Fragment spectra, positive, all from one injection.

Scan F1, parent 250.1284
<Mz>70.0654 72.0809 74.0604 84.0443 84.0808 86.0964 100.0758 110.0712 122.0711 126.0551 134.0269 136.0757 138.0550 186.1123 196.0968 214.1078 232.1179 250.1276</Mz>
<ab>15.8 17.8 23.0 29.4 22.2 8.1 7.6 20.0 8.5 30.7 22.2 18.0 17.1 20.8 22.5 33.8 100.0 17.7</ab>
<ann>"C4H8N+" "C4H10N+" "C3H8NO+" "C4H6NO+" "C5H10N+" "C5H12N+" "C5H10NO+" "" "" "C6H8NO2+" "" "C8H10NO+" "C7H8NO2+" "C9H16NO3+ (loss of CH2O2 + H2O)" "C10H14NO3+ (loss of 3 H2O)" "C10H16NO4+ (loss of 2 H2O)" "C10H18NO5+ (loss of H2O)" "precursor"</ann>
Ion C10H20NO6+, likely [M+H]+ of C10H19NO6; structure open. RT 0.4 min.
Structure candidates for C10H19NO6 [M+H]+, most likely first: CCCC(=O)NC1C(O)OC(CO)C(O)C1O 0.12 | Conagenin, CC(O)C(C)C(O)C(=O)NC(C)(CO)C(=O)O 0.06 | CC(C)C(=O)NC(C=O)C(O)C(O)C(O)CO 0.06 | CCCC(=O)NC(C=O)C(O)C(O)C(O)CO 0.04 | something else 0.72

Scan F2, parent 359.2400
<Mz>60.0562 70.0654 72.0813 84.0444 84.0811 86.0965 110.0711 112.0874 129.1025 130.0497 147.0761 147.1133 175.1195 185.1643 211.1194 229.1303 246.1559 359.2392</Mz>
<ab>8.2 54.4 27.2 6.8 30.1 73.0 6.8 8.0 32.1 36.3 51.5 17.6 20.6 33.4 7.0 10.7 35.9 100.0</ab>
<ann>"" "C4H8N+" "C4H10N+" "C4H6NO+" "C5H10N+" "C5H12N+" "C5H8N3+" "C5H10N3+" "C6H13N2O+" "C5H8NO3+" "C5H11N2O3+" "C6H15N2O2+" "C6H15N4O2+" "C10H21N2O+" "C9H15N4O2+" "C9H17N4O3+" "C9H20N5O3+" "precursor"</ann>
Ion C15H31N6O4+, likely [M+H]+ of C15H30N6O4; structure open. Class: Polypeptides. RT 0.5 min.

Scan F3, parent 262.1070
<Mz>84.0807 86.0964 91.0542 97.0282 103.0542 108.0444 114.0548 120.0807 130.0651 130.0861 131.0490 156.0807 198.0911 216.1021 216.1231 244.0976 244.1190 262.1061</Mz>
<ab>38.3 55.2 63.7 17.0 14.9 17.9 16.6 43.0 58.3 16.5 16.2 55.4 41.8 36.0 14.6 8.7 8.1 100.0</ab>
<ann>"C5H10N+" "" "C7H7+" "C5H5O2+" "C8H7+" "C6H6NO+" "C5H8NO2+" "C8H10N+" "C9H8N+" "C6H12NO2+" "C9H7O+" "C11H10N+" "C13H12NO+ (loss of CH2O2 + H2O)" "C13H14NO2+ (loss of CH2O2)" "" "C14H14NO3+ (loss of H2O)" "" "precursor"</ann>
Ion formula C14H16NO4+; adduct and structure open. Class: Carboxylic acids and derivatives. RT 0.5 min.

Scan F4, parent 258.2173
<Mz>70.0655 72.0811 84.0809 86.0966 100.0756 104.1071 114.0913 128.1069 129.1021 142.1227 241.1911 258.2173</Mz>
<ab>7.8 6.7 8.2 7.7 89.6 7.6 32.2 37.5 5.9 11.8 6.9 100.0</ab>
<ann>"C4H8N+" "C4H10N+" "C5H10N+" "C5H12N+" "C5H10NO+" "C5H14NO+" "C6H12NO+" "C7H14NO+" "C6H13N2O+" "C8H16NO+" "C13H25N2O2+ (loss of NH3)" "precursor"</ann>
Ion C13H28N3O2+, likely [M+H]+ of C13H27N3O2; structure open. RT 0.5 min.
Structure candidates for C13H27N3O2 [M+H]+, most likely first: CCCC(=O)NCCCCNCCCNC(C)=O (in silico) 0.12 | CCCC(=O)NCCCNCCCCNC(C)=O (in silico) 0.07 | something else 0.81

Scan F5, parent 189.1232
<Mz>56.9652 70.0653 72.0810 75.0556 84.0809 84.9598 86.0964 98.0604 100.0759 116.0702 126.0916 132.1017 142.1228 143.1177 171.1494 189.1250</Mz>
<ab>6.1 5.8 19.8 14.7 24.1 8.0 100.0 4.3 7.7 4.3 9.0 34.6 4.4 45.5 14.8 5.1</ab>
<ann>"" "C4H8N+" "C4H10N+" "C2H7N2O+" "C5H10N+" "" "C5H12N+" "" "" "C5H10NO2+ (loss of C3H7NO)" "C7H12NO+ (loss of CH5NO2)" "C6H14NO2+ (loss of C2H3NO)" "" "C7H15N2O+ (loss of CH2O2)" "" "precursor"</ann>
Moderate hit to Gly-Ile, CCC(C)C(NC(=O)CN)C(=O)O; C8H16N2O3 as [M+H]+. The formula is firmer than the structure. The isomer Gly-Leu (CC(C)CC(NC(=O)CN)C(=O)O) fits about as well. Class: Carboxylic acids and derivatives. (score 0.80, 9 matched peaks). RT 0.6 min.

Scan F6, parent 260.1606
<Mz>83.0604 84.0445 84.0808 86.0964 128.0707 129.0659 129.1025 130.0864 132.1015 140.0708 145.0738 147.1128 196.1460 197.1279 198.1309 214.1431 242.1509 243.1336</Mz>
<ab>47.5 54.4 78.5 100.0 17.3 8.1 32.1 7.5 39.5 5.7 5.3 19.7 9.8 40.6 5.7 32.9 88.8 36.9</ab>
<ann>"C4H7N2+" "C4H6NO+" "C5H10N+" "C5H12N+" "C6H10NO2+" "C5H9N2O2+" "C6H13N2O+" "C6H12NO2+" "C6H14NO2+" "C7H10NO2+" "" "C6H15N2O2+" "" "C10H17N2O2+ (loss of CH5NO2)" "" "" "" "C11H19N2O4+ (loss of NH3)"</ann>
Ion C11H22N3O4+, likely [M+H]+ of C11H21N3O4; structure open. Class: Carboxylic acids and derivatives. RT 0.6 min.

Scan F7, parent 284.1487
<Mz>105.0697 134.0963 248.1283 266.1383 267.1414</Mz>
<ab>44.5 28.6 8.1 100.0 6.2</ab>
<ann>"C8H9+" "C9H12N+" "C14H18NO3+ (loss of 2 H2O)" "C14H20NO4+ (loss of H2O)" ""</ann>
Ion C14H22NO5+, likely [M+H]+ of C14H21NO5; structure open. RT 0.6 min.
Structure candidates for C14H21NO5 [M+H]+, most likely first: 3,4,5,6-tetrahydroxy-2-(2-phenylethylamino)hexanal, O=CC(NCCc1ccccc1)C(O)C(O)C(O)CO 0.14 | OCC1OC(O)(CNCCc2ccccc2)C(O)C1O (in silico) 0.05 | OC1COC(O)(CNCCc2ccccc2)C(O)C1O (in silico) 0.05 | OCC1(O)OC(CNCCc2ccccc2)C(O)C1O 0.03 | something else 0.73

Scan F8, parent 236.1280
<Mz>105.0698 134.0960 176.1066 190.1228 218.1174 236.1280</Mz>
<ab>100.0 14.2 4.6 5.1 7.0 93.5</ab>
<ann>"C8H9+" "" "C11H14NO+ (loss of C2H4O2)" "C12H16NO+ (loss of CH2O2)" "C13H16NO2+ (loss of H2O)" "precursor"</ann>
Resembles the [M+H]+ spectrum of a known compound (CC(O)C(NCCc1ccccc1)C(=O)O, m/z 224.1281); the precursor differs by +C. 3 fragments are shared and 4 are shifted. Ion C13H18NO3+, neutral C13H17NO3. The link is tentative. RT 0.9 min.

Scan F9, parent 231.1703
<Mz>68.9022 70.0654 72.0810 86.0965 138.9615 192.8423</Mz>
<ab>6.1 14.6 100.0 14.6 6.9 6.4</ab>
<ann>"" "C4H8N+" "C4H10N+" "C5H12N+" "" ""</ann>
Ion C11H23N2O3+, likely [M+H]+ of C11H22N2O3; structure open. Class: Carboxylic acids and derivatives. RT 1.2 min.

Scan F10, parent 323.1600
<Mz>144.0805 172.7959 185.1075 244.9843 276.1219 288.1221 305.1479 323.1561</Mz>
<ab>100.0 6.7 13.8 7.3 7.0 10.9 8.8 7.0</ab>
<ann>"C10H10N+" "" "C12H13N2+" "" "C15H18NO4+ (loss of CH5NO)" "C16H18NO4+ (loss of H2O + NH3)" "" ""</ann>
Ion C16H23N2O5+, likely [M+H]+ of C16H22N2O5; structure open. RT 1.3 min.
Structure candidates for C16H22N2O5 [M+H]+, most likely first: OCC1OC(O)C(NCCc2c[nH]c3ccccc23)C(O)C1O (in silico) 0.07 | NCCc1cn(C2OC(CO)C(O)C(O)C2O)c2ccccc12 0.06 | OCC1OC(NCCc2c[nH]c3ccccc23)C(O)C(O)C1O (in silico) 0.03 | something else 0.84

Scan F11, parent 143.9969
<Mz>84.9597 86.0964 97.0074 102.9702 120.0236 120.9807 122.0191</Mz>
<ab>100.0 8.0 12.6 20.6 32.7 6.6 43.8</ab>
Unassigned. RT 2.0 min.

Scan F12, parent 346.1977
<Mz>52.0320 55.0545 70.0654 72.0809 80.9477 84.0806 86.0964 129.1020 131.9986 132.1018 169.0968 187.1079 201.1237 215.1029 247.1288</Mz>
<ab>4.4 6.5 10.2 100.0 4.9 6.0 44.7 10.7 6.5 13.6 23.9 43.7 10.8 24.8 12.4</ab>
<ann>"" "C4H7+" "C4H8N+" "C4H10N+" "" "C5H10N+" "C5H12N+" "C6H13N2O+" "" "C6H14NO2+" "C8H13N2O2+" "C8H15N2O3+" "C9H17N2O3+" "C9H15N2O4+" "C10H19N2O5+ (loss of C5H9NO)"</ann>
Ion C15H28N3O6+, likely [M+H]+ of C15H27N3O6; structure open. Class: Polypeptides. RT 2.3 min.
Structure candidates for C15H27N3O6 [M+H]+, most likely first: Val-Asp-Ile, CCC(C)C(NC(=O)C(CC(=O)O)NC(=O)C(N)C(C)C)C(=O)O 0.09 | Val-Asp-Leu, CC(C)CC(NC(=O)C(CC(=O)O)NC(=O)C(N)C(C)C)C(=O)O 0.07 | something else 0.84

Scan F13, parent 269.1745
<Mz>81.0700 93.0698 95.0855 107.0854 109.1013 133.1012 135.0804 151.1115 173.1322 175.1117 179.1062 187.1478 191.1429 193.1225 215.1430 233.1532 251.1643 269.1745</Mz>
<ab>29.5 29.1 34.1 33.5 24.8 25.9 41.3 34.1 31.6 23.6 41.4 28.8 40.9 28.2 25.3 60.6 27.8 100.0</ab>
<ann>"" "C7H9+" "C7H11+" "C8H11+" "C8H13+" "C10H13+" "C9H11O+" "C10H15O+" "C13H17+ (loss of C2H8O4)" "C12H15O+ (loss of C3H10O3)" "C11H15O2+ (loss of C4H10O2)" "C14H19+ (loss of CH6O4)" "C13H19O+ (loss of C2H6O3)" "C12H17O2+ (loss of C3H8O2)" "C15H19O+ (loss of 3 H2O)" "C15H21O2+ (loss of 2 H2O)" "C15H23O3+ (loss of H2O)" "precursor"</ann>
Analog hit: artemisinin | CC1CCC2C(C)C(=O)OC3OC4(C)CCC1C32OO4 | [M+H]+ | delta -13.9793 | +H2 -O. (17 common, 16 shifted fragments) That gives C15H24O4 ([M+H]+). The formula is firmer than the structure. RT 2.4 min.

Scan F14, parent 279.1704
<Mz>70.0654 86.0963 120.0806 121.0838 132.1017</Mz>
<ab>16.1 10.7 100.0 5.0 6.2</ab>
<ann>"C4H8N+" "C5H12N+" "C8H10N+" "" "C6H14NO2+"</ann>
Level 2: H-Phe-Leu-OH | C15H22N2O3 | [M+H]+ | CC(C)CC(NC(=O)C(N)Cc1ccccc1)C(=O)O Alternative with the same formula: Phenylalanylisoleucine (CCC(C)C(NC(=O)C(N)Cc1ccccc1)C(=O)O). (Organic acids and derivatives > Carboxylic acids and derivatives). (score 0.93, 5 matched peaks). RT 2.5 min.

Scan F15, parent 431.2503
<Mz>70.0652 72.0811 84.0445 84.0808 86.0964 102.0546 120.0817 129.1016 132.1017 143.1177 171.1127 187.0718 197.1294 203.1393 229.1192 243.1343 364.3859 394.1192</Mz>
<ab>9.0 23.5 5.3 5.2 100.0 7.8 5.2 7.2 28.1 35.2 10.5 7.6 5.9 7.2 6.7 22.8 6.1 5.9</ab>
<ann>"C4H8N+" "C4H10N+" "C4H6NO+" "C5H10N+" "C5H12N+" "C4H8NO2+" "" "C6H13N2O+" "C6H14NO2+" "C7H15N2O+" "C8H15N2O2+" "C7H11N2O4+" "" "C9H19N2O3+" "" "C11H19N2O4+" "" ""</ann>
Ion C19H35N4O7+, likely [M+H]+ of C19H34N4O7; structure open. Class: Polypeptides. RT 2.6 min.

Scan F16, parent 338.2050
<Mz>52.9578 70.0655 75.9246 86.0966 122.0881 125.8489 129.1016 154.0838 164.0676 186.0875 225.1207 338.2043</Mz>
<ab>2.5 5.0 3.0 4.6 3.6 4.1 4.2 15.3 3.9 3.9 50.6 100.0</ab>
<ann>"" "C4H8N+" "" "C5H12N+" "" "" "C6H13N2O+" "C6H13NNaO2+" "C7H11NNaO2+" "C7H12N3O3+" "C9H18N2NaO3+" "precursor"</ann>
Ion C15H29N3NaO4+, likely [M+Na]+ of C15H29N3O4; structure open. RT 2.7 min.

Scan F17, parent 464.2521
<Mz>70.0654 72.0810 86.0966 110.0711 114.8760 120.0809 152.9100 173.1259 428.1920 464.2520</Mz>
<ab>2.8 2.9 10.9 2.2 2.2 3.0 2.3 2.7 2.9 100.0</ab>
<ann>"C4H8N+" "C4H10N+" "C5H12N+" "C5H8N3+" "" "C8H10N+" "" "" "" "precursor"</ann>
Ion C25H35N3NaO4+, likely [M+Na]+ of C25H35N3O4; structure open. Class: Phenols. This ion alone may not settle the call. RT 2.8 min.

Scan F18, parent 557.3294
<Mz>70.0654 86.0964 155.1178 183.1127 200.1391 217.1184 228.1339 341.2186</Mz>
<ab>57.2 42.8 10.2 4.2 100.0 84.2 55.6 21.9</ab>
<ann>"C4H8N+" "C5H12N+" "C8H15N2O+" "C9H15N2O2+" "C9H18N3O2+" "C9H17N2O4+" "C10H18N3O3+" "C16H29N4O4+"</ann>
Ion C25H45N6O8+, likely [M+H]+ of C25H44N6O8; structure open. Class: Polypeptides. RT 2.8 min.

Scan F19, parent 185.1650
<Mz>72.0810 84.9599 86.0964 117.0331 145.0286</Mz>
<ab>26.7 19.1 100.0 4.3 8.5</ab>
<ann>"C4H10N+" "" "C5H12N+ (loss of C5H9NO)" "" ""</ann>
Ion formula C10H21N2O+; adduct and structure open. Class: Carboxylic acids and derivatives. RT 2.9 min.

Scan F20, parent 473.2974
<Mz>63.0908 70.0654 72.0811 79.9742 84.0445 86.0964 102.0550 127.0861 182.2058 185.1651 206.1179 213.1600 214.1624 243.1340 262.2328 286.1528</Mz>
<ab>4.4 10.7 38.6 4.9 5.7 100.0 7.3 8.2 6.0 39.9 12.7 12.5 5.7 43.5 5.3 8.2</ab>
<ann>"" "C4H8N+" "C4H10N+" "" "C4H6NO+" "C5H12N+" "C4H8NO2+" "C6H11N2O+" "" "C10H21N2O+" "C12H16NO2+" "C11H21N2O2+" "" "C11H19N2O4+" "" ""</ann>
Ion C22H41N4O7+, likely [M+H]+ of C22H40N4O7; structure open. RT 3.0 min.

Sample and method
Sample origin: Rattus norvegicus
Instrument: Q Exactive
Preparation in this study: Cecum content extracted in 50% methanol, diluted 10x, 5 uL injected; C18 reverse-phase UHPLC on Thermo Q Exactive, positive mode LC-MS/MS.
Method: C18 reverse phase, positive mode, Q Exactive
Extract: 50% MeOH
Material: cecum
Setting: site NY
Title: CMI - SEED - Cecum Metabolomics
Tags: rat, cecum, SEED, CMI
Accession: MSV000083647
